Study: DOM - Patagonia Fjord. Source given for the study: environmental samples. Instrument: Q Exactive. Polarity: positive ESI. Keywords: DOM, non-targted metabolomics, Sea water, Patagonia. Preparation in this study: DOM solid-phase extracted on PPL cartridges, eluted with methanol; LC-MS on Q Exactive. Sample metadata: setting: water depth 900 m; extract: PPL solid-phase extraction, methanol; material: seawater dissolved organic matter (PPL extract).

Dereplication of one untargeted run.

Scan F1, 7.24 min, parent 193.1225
107.0856 0.324 = C8H11+ (loss of C4H6O2)
109.1013 0.246 = C8H13+ (loss of C4H4O2)
119.0856 0.376 = C9H11+ (loss of C3H6O2)
133.1012 0.471 = C10H13+ (loss of C2H4O2)
135.0804 0.305 = C9H11O+ (loss of C3H6O)
147.1169 0.385 = C11H15+ (loss of CH2O2)
151.1118 1.000 = C10H15O+ (loss of C2H2O)
175.0755 0.365
175.1115 0.347 = C12H15O+ (loss of H2O)
193.1218 0.550 = precursor
Annotation: Composition C12H17O2+; not identified further.

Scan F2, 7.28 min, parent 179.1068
95.0856 0.298 = C7H11+ (loss of C4H4O2)
105.0699 0.258 = C8H9+ (loss of C3H6O2)
119.0856 0.382 = C9H11+ (loss of C2H4O2)
121.0648 0.217 = C8H9O+ (loss of C3H6O)
121.1012 0.463
133.1011 0.339 = C10H13+ (loss of CH2O2)
137.0961 1.000 = C9H13O+ (loss of C2H2O)
161.0960 0.235 = C11H13O+ (loss of H2O)
161.1326 0.303
179.1066 0.618 = precursor
Annotation: Composition C11H15O2+; not identified further. Class: Organooxygen compounds.

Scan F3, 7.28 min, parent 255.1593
97.0648 0.176 = C6H9O+ (loss of C8H14O3)
99.0440 0.234 = C5H7O2+ (loss of C9H16O2)
100.0757 0.351
116.0528 0.266
121.1011 0.269
123.0804 1.000
137.0960 0.381 = C9H13O+ (loss of C5H10O3)
159.1169 0.221 = C12H15+ (loss of C2H8O4)
179.1066 0.820 = C11H15O2+ (loss of C3H8O2)
237.1484 0.166 = C14H21O3+ (loss of H2O)
Annotation: Composition C14H23O4+; not identified further.
Chance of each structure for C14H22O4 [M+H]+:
- CC1CCC2C(C)OC3OC4(C)CCC1C32OO4 7%
- CC1CCC2C(C)(O)OC3OC4(C)CCC1C32O4 4%
- CC1COC2OC3(C)CCC4CCCC1C42OO3 3%
- something else 86%

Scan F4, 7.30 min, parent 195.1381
93.0699 0.597 = C7H9+ (loss of C5H10O2)
95.0855 0.648 = C7H11+ (loss of C5H8O2)
107.0856 0.250 = C8H11+ (loss of C4H8O2)
119.0856 0.968 = C9H11+ (loss of C3H8O2)
121.1012 0.152
135.1168 0.309 = C10H15+ (loss of C2H4O2)
137.0961 1.000 = C9H13O+ (loss of C3H6O)
159.1169 0.704 = C12H15+ (loss of 2 H2O)
177.1274 0.282 = C12H17O+ (loss of H2O)
195.1380 0.150 = precursor
Annotation: Composition C12H19O2+; not identified further.

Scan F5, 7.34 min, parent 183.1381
79.0544 0.208 = C6H7+ (loss of C5H12O2)
81.0700 0.874 = C6H9+ (loss of C5H10O2)
83.0856 0.207 = C6H11+ (loss of C5H8O2)
93.0699 0.220 = C7H9+ (loss of C4H10O2)
95.0855 1.000 = C7H11+ (loss of C4H8O2)
97.1012 0.155 = C7H13+ (loss of C4H6O2)
105.0699 0.219 = C8H9+ (loss of C3H10O2)
107.0855 0.276 = C8H11+ (loss of C3H8O2)
123.0804 0.219
137.1324 0.223 = C10H17+ (loss of CH2O2)
Annotation: Composition C11H19O2+; not identified further.

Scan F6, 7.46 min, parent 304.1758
79.0544 0.230 = C6H7+
85.0649 0.323 = C5H9O+
95.0492 0.468 = C6H7O+
95.0855 0.637 = C7H11+
97.0648 1.000 = C6H9O+
99.0440 0.398 = C5H7O2+
101.0597 0.249 = C5H9O2+
109.0648 0.395 = C7H9O+ (loss of C7H17NO5)
111.0804 0.735 = C7H11O+ (loss of C7H15NO5)
113.0596 0.291 = C6H9O2+ (loss of C8H17NO4)
Annotation: Composition C14H26NO6+; not identified further.

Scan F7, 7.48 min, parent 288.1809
85.0285 0.064 = C4H5O2+
95.0855 0.071 = C7H11+ (loss of C7H15NO5)
97.0648 0.289 = C6H9O+ (loss of C8H17NO4)
99.0440 0.134 = C5H7O2+ (loss of C9H19NO3)
111.0804 0.079 = C7H11O+ (loss of C7H15NO4)
115.0753 0.107 = C6H11O2+ (loss of C8H15NO3)
123.0804 0.066
137.0961 0.088 = C9H13O+ (loss of C5H13NO4)
179.1066 1.000 = C11H15O2+ (loss of C3H11NO3)
211.1328 0.113 = C12H19O3+ (loss of C2H7NO2)
Annotation: Composition C14H26NO5+; not identified further.

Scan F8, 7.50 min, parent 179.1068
91.0543 0.277 = C7H7+ (loss of C4H8O2)
105.0699 0.142 = C8H9+ (loss of C3H6O2)
117.0699 0.158 = C9H9+ (loss of C2H6O2)
119.0856 0.423 = C9H11+ (loss of C2H4O2)
133.1012 0.193 = C10H13+ (loss of CH2O2)
135.0804 0.090 = C9H11O+ (loss of C2H4O)
136.0883 0.318 = C9H12O+•
137.0961 0.948 = C9H13O+ (loss of C2H2O)
161.0962 0.116 = C11H13O+ (loss of H2O)
179.1067 1.000 = precursor
Annotation: Composition C11H15O2+; not identified further. Class: Organooxygen compounds. May be an in-source fragment.

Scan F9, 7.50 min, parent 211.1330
85.0649 0.716 = C5H9O+ (loss of C7H10O2)
91.0542 0.484 = C7H7+ (loss of C5H12O3)
97.0648 0.461 = C6H9O+ (loss of C6H10O2)
99.0440 0.757 = C5H7O2+ (loss of C7H12O)
111.0804 0.474 = C7H11O+ (loss of C5H8O2)
113.0597 0.485 = C6H9O2+ (loss of C6H10O)
117.0698 0.458 = C9H9+ (loss of C3H10O3)
119.0855 0.611 = C9H11+ (loss of C3H8O3)
133.1011 1.000 = C10H13+ (loss of C2H6O3)
151.1117 0.488 = C10H15O+ (loss of C2H4O2)
Annotation: Composition C12H19O3+; not identified further.

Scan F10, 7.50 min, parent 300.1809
113.0597 0.056 = C6H9O2+ (loss of C9H17NO3)
123.0804 1.000
159.1169 0.045 = C12H15+ (loss of C3H11NO5)
173.1325 0.052 = C13H17+ (loss of C2H9NO5)
177.1273 0.049 = C12H17O+ (loss of C3H9NO4)
205.1225 0.050 = C13H17O2+ (loss of C2H9NO3)
219.1382 0.064 = C14H19O2+ (loss of CH7NO3)
223.1330 0.083 = C13H19O3+ (loss of C2H7NO2)
265.1436 0.135 = C15H21O4+ (loss of H2O + NH3)
283.1541 0.176 = C15H23O5+ (loss of NH3)
Annotation: Likely formula C15H22O5 ([M+NH4]+, ion C15H26NO5+).
Chance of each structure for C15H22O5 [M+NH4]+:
- artemisinin, CC1CCC2C(C)C(=O)OC3OC4(C)CCC1C32OO4 9%
- CC1CCC2C(C)C(=O)OC3OC4CC1C32OC4(C)O 4%
- something else 87%

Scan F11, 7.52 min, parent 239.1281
95.0492 0.097 = C6H7O+ (loss of C7H12O3)
95.0856 0.049 = C7H11+ (loss of C6H8O4)
105.0335 1.000 = C7H5O+ (loss of C6H14O3)
113.0597 0.106 = C6H9O2+ (loss of C7H10O2)
121.1012 0.062
123.0804 0.130
163.0754 0.897 = C10H11O2+ (loss of C3H8O2)
163.1116 0.046 = C11H15O+ (loss of C2H4O3)
179.1067 0.052 = C11H15O2+ (loss of C2H4O2)
221.1536 0.052
Annotation: Likely formula C13H18O4 ([M+H]+, ion C13H19O4+). Class: Benzene and substituted derivatives.

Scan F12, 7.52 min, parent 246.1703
81.0701 0.028
95.0856 0.071 = C7H11+ (loss of C5H13NO4)
109.1013 0.055 = C8H13+ (loss of C4H11NO4)
111.0805 0.035
113.0597 1.000 = C6H9O2+ (loss of C6H15NO2)
123.1168 0.182 = C9H15+ (loss of C3H9NO4)
133.1011 0.026
151.1117 0.151 = C10H15O+ (loss of C2H9NO3)
169.1223 0.494 = C10H17O2+ (loss of C2H7NO2)
Annotation: Composition C12H24NO4+; not identified further.

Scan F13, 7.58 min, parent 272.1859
95.0856 0.448 = C7H11+ (loss of C7H15NO4)
97.0648 0.794 = C6H9O+ (loss of C8H17NO3)
99.0441 1.000 = C5H7O2+ (loss of C9H19NO2)
101.0597 0.198 = C5H9O2+ (loss of C9H17NO2)
109.1012 0.142 = C8H13+ (loss of C6H13NO4)
123.0804 0.249
137.0961 0.282 = C9H13O+ (loss of C5H13NO3)
139.0390 0.255 = C7H7O3+ (loss of C7H19NO)
157.0861 0.181 = C8H13O3+ (loss of C6H13NO)
167.0340 0.146
Annotation: Likely formula C14H22O4 ([M+NH4]+, ion C14H26NO4+).

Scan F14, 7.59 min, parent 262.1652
93.0699 0.274 = C7H9+ (loss of C5H15NO5)
95.0491 0.256 = C6H7O+ (loss of C6H17NO4)
95.0855 0.211 = C7H11+ (loss of C5H13NO5)
97.0648 0.719 = C6H9O+ (loss of C6H15NO4)
99.0440 0.310 = C5H7O2+ (loss of C7H17NO3)
111.0804 0.705 = C7H11O+ (loss of C5H13NO4)
113.0597 1.000 = C6H9O2+ (loss of C6H15NO3)
115.0754 0.302 = C6H11O2+ (loss of C6H13NO3)
131.0703 0.618 = C6H11O3+ (loss of C6H13NO2)
195.1378 0.507
Annotation: Likely formula C12H20O5 ([M+NH4]+, ion C12H24NO5+).

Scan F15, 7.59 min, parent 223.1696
107.0856 0.700 = C8H11+ (loss of C6H12O2)
109.1012 1.000 = C8H13+ (loss of C6H10O2)
119.0856 0.685 = C9H11+ (loss of C5H12O2)
121.1012 0.835
123.0804 0.773
127.1117 0.901 = C8H15O+ (loss of C6H8O)
147.1171 0.566 = C11H15+ (loss of C3H8O2)
149.0598 0.891
163.1118 0.642 = C11H15O+ (loss of C3H8O)
223.1686 0.567 = precursor
Annotation: Composition C14H23O2+; not identified further.

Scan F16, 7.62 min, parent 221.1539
95.0491 0.068 = C6H7O+ (loss of C8H14O)
105.0699 0.073 = C8H9+ (loss of C6H12O2)
107.0855 0.040
121.1012 0.135
123.0804 0.144
145.1012 0.579 = C11H13+ (loss of C3H8O2)
161.1326 0.049 = C12H17+ (loss of C2H4O2)
163.1117 1.000 = C11H15O+ (loss of C3H6O)
203.1429 0.031
221.1534 0.055 = precursor
Annotation: Composition C14H21O2+; not identified further.

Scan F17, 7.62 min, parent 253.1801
85.0649 0.372 = C5H9O+ (loss of C10H16O2)
107.0855 0.386 = C8H11+ (loss of C7H14O3)
119.0855 0.399 = C9H11+ (loss of C6H14O3)
133.1011 0.352 = C10H13+ (loss of C5H12O3)
157.1012 0.405 = C12H13+ (loss of C3H12O3)
159.1168 1.000 = C12H15+ (loss of C3H10O3)
173.1324 0.756 = C13H17+ (loss of C2H8O3)
199.1480 0.538 = C15H19+ (loss of 3 H2O)
217.1587 0.439 = C15H21O+ (loss of 2 H2O)
235.1692 0.317 = C15H23O2+ (loss of H2O)
Annotation: Composition C15H25O3+; not identified further.

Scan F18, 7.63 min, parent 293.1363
121.0624 0.190 = C6H10NaO+ (loss of C8H12O4)
123.0804 0.122
163.0732 0.206 = C8H12NaO2+ (loss of C6H10O3)
177.0887 0.230 = C9H14NaO2+ (loss of C5H8O3)
205.0836 0.125 = C10H14NaO3+ (loss of C4H8O2)
205.1563 0.140 = C12H22NaO+ (loss of C2O4)
207.0628 0.158 = C9H12NaO4+ (loss of C5H10O)
233.1152 0.167 = C12H18NaO3+ (loss of C2H4O2)
275.1623 0.169
293.1364 1.000 = precursor
Annotation: Composition C14H22NaO5+; not identified further. Another ion of the same compound would help confirm this.

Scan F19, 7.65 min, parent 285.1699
95.0856 0.517 = C7H11+ (loss of C8H14O5)
97.0648 0.970 = C6H9O+ (loss of C9H16O4)
99.0441 0.674 = C5H7O2+ (loss of C10H18O3)
101.0597 0.950 = C5H9O2+ (loss of C10H16O3)
107.0856 0.737 = C8H11+ (loss of C7H14O5)
109.0648 0.629 = C7H9O+ (loss of C8H16O4)
113.0597 0.492 = C6H9O2+ (loss of C9H16O3)
123.0804 1.000
125.0960 0.694 = C8H13O+ (loss of C7H12O4)
127.0753 0.685 = C7H11O2+ (loss of C8H14O3)
Annotation: Composition C15H25O5+; not identified further.

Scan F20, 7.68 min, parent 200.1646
81.0700 0.979 = C6H9+ (loss of C5H13NO2)
85.0648 0.449 = C5H9O+ (loss of C6H13NO)
95.0854 1.000 = C7H11+ (loss of C4H11NO2)
105.0698 0.142 = C8H9+ (loss of C3H13NO2)
119.0854 0.143 = C9H11+ (loss of C2H11NO2)
121.1010 0.125
123.1166 0.161 = C9H15+ (loss of C2H7NO2)
147.1166 0.525 = C11H15+ (loss of 2 H2O + NH3)
165.1272 0.374 = C11H17O+ (loss of H2O + NH3)
183.1378 0.172 = C11H19O2+ (loss of NH3)
Annotation: Composition C11H22NO2+; not identified further.
